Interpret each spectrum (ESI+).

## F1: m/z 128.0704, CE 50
strong (>30%): 55.0542 [C4H7+ loss of C2H3NO2] 82.0651 [C5H8N+ loss of CH2O2] 128.0704 [precursor]
medium (5-30%): 100.0760 [C5H10NO+ loss of CO]
Best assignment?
The ion is C6H10NO2+. RT = 976 s.
Possible structures (probability): O=C(O)C1=NCCCC1 as [M+H]+ (0.31); Isoguvacine, O=C(O)C1=CCNCC1 as [M+H]+ (0.07); O=C(O)C1CCC(O)CN1 as [M+H-H2O]+ (0.04); 4-Methylene-proline, C=C1CNC(C(=O)O)C1 as [M+H]+ (0.04); none of these (0.54)

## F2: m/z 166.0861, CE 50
strong (>30%): 120.0807 [C8H10N+ loss of CH2O2]
medium (5-30%): 103.0541 [C8H7+ loss of CH5NO2]
Best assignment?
Phenylalanine, C9H11NO2, [M+H]+, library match (level 2). SMILES NC(Cc1ccccc1)C(=O)O. RT = 976 s

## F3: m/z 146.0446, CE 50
strong (>30%): 42.0337 [C2H4N+ loss of C3H4O4] 72.0445 [C3H6NO+ loss of C2H2O3] 100.0392 [C4H6NO2+ loss of CH2O2]
medium (5-30%): 54.0337 [C3H4N+ loss of C2H4O4] 57.0335 [C3H5O+ loss of C2H3NO3] 100.0213
Best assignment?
The ion is C5H8NO4+. RT = 976 s

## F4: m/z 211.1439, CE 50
strong (>30%): 70.0649 [C4H8N+ loss of C7H11NO2] 98.0600 [C5H8NO+ loss of C6H11NO]
medium (5-30%): 72.0807 [C4H10N+ loss of C7H9NO2] 86.0965 [C5H12N+ loss of C6H7NO2] 102.1267 [C6H16N+ loss of C5H3NO2] 111.0554 [C5H7N2O+ loss of C6H12O] 211.1444 [precursor]
Annotation?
The ion is C11H19N2O2+. RT = 976 s

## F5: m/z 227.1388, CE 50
strong (>30%): 58.0653 [C3H8N+ loss of C8H11NO3] 68.0500 [C4H6N+ loss of C7H13NO3] 70.0649 [C4H8N+ loss of C7H11NO3] 82.0651 [C5H8N+ loss of C6H11NO3] 113.0719 153.1398 181.1336 [C10H17N2O+ loss of CH2O2]
Best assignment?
Likely formula C11H18N2O3 ([M+H]+, ion C11H19N2O3+). RT = 975 s.
Possible structures for C11H18N2O3 [M+H]+ (probability): cyclo(L-Leu-L-4-Hyp), CC(C)CC1NC(=O)C2CC(O)CN2C1=O (0.12); CC(C)CC1NC(=O)C2C(O)CCN2C1=O (0.10); CCC(C)C1NC(=O)C2C(O)CCN2C1=O (0.07); CCC(C)C1NC(=O)C2CCC(O)N2C1=O (0.04); Staphyloamide A, CCC(C)C1NC(=O)C2(O)CCCN2C1=O (0.04); none of these (0.63)

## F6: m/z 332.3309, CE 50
strong (>30%): 58.0650 [C3H8N+] 91.0542 [C7H7+] 332.3308 [precursor]
medium (5-30%): 240.2679 [C16H34N+ loss of C7H8]
What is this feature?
[M]+ of C23H42N: Benzyl-dimethyl-tetradecylammonium, CCCCCCCCCCCCCC[N+](C)(C)Cc1ccccc1, or an isomer much like it. RT = 976 s.
Possible structures for C23H42N [M]+ (probability): Benzyl-dimethyl-tetradecylammonium, CCCCCCCCCCCCCC[N+](C)(C)Cc1ccccc1 (0.97); none of these (0.03)

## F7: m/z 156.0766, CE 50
strong (>30%): 110.0712 [C5H8N3+ loss of CH2O2]
medium (5-30%): 83.0606 [C4H7N2+ loss of C2H3NO2] 93.0447 [C5H5N2+ loss of CH5NO2] 95.0609 [C5H7N2+ loss of CH3NO2] 156.0776 [precursor]
weak (<5%): 92.8675 116.1284
Best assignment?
The ion is C6H10N3O2+. Possibly formed in the source. RT = 975 s

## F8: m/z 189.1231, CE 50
strong (>30%): 72.0808 [C4H10N+ loss of C4H7NO3] 86.0963 [C5H12N+ loss of C3H5NO3] 120.0804
medium (5-30%): 68.0028
What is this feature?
The ion is C8H17N2O3+. Possibly formed in the source. RT = 977 s

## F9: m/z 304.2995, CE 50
strong (>30%): 58.0651 [C3H8N+] 91.0542 [C7H7+]
medium (5-30%): 70.0651 [C4H8N+] 84.0802 [C5H10N+] 212.2366 [C14H30N+ loss of C7H8] 304.2995 [precursor]
Identity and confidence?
The ion is C21H38N+. RT = 975 s

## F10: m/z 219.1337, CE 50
strong (>30%): 60.0444 [C2H6NO+ loss of C7H13NO3] 74.0598 [C3H8NO+ loss of C6H11NO3] 86.0963 [C5H12N+ loss of C4H7NO4]
medium (5-30%): 72.0808 [C4H10N+ loss of C5H9NO4] 86.0211
What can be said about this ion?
The ion is C9H19N2O4+. RT = 975 s

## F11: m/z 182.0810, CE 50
strong (>30%): 72.0643 76.0821 88.0104 109.0759 119.0494 [C8H7O+ loss of CH5NO2] 123.0442 [C7H7O2+ loss of C2H5NO] 136.0759 [C8H10NO+ loss of CH2O2]
Identity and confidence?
Likely formula C9H11NO3 ([M+H]+, ion C9H12NO3+). RT = 975 s.
Possible structures for C9H11NO3 [M+H]+ (probability): o-Tyrosine, NC(Cc1ccccc1O)C(=O)O (0.30); Tyrosine, NC(Cc1ccc(O)cc1)C(=O)O (0.12); 3-Hydroxyphenylalanine, NC(Cc1cccc(O)c1)C(=O)O (0.04); none of these (0.54)

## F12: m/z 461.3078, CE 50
strong (>30%): 84.0807 [C5H10N+] 129.1022 [C6H13N2O+]
medium (5-30%): 51.9265 72.0807 [C4H10N+] 130.0854 [C6H12NO2+] 147.1131 [C6H15N2O2+] 216.1332 [C9H18N3O3+] 246.1817 [C11H24N3O3+] 451.3729
Identity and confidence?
Likely formula C20H40N6O6 ([M+H]+, ion C20H41N6O6+). Class: Polypeptides. RT = 977 s.
Possible structures for C20H40N6O6 [M+H]+ (probability): CC(C)C(NC(=O)C(CCCCN)NC(=O)C(N)CO)C(=O)NC(CCCCN)C(=O)O (in silico) (0.19); none of these (0.81)

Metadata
Source: Escherichia coli
MS platform: Thermo Orbitrap Exploris 240
Material: culture supernatant
Time: 0 h
Dose: 4x MIC
Strain: clinical isolate
Title: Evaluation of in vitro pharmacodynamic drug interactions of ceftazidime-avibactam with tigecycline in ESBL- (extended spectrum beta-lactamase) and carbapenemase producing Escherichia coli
